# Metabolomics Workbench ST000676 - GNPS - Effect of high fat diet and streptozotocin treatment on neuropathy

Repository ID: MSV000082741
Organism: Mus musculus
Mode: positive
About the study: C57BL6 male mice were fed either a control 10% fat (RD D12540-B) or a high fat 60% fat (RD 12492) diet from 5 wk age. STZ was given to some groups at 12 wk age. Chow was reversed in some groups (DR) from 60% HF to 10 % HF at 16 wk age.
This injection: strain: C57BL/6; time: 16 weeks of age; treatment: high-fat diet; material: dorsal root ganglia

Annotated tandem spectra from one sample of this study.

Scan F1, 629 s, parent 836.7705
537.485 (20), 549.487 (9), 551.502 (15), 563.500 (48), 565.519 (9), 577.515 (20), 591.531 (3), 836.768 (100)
Level 3: TG 49:1 | C52H98O6 | [M+NH4]+. Only the total of carbons and double bonds is known.
Peak assignments: 836.768 C52H102NO6+ (precursor); 591.531 C38H71O4+; 577.515 C37H69O4+; 565.519 C36H69O4+; 563.500 C36H67O4+; 551.502 C35H67O4+; 549.487 C35H65O4+; 537.485 C34H65O4+

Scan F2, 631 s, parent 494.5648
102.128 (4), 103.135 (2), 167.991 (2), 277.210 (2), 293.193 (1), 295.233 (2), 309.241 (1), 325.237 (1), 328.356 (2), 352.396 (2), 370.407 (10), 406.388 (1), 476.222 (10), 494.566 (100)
No annotation.

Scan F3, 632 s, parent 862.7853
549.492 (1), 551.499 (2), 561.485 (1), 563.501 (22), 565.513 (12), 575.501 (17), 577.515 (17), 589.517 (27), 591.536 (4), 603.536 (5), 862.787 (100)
Level 3: TG 51:2 | C54H100O6 | [M+NH4]+.
Peak assignments: 862.787 C54H104NO6+ (precursor); 603.536 C39H71O4+; 591.536 C38H71O4+; 589.517 C38H69O4+; 577.515 C37H69O4+; 575.501 C37H67O4+; 563.501 C36H67O4+; 561.485 C36H65O4+; 551.499 C35H67O4+

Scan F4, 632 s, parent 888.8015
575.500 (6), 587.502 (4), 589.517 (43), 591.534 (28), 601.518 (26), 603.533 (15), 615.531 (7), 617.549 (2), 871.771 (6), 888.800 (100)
[M+NH4]+ of TG 53:3, C56H102O6 (rule-based lipid annotation).
Peak assignments: 888.800 C56H106NO6+ (precursor); 871.771 C56H103O6+ loss of NH3; 617.549 C40H73O4+; 615.531 C40H71O4+; 603.533 C39H71O4+; 601.518 C39H69O4+; 591.534 C38H71O4+; 589.517 C38H69O4+; 587.502 C38H67O4+; 575.500 C37H67O4+

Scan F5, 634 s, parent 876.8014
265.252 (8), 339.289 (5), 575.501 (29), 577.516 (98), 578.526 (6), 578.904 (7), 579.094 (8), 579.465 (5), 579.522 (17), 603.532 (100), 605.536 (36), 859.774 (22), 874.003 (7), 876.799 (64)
Ion formula C55H106NO6+; adduct and structure open. Likely class: Glycerolipids.
Peak assignments: 876.799 C55H106NO6+ (precursor); 859.774 C55H103O6+ loss of NH3; 605.536 C38H71NO4+•; 603.532 C39H71O4+; 577.516 C37H69O4+; 575.501 C37H67O4+; 339.289 C21H39O3+; 265.252 C18H33O+
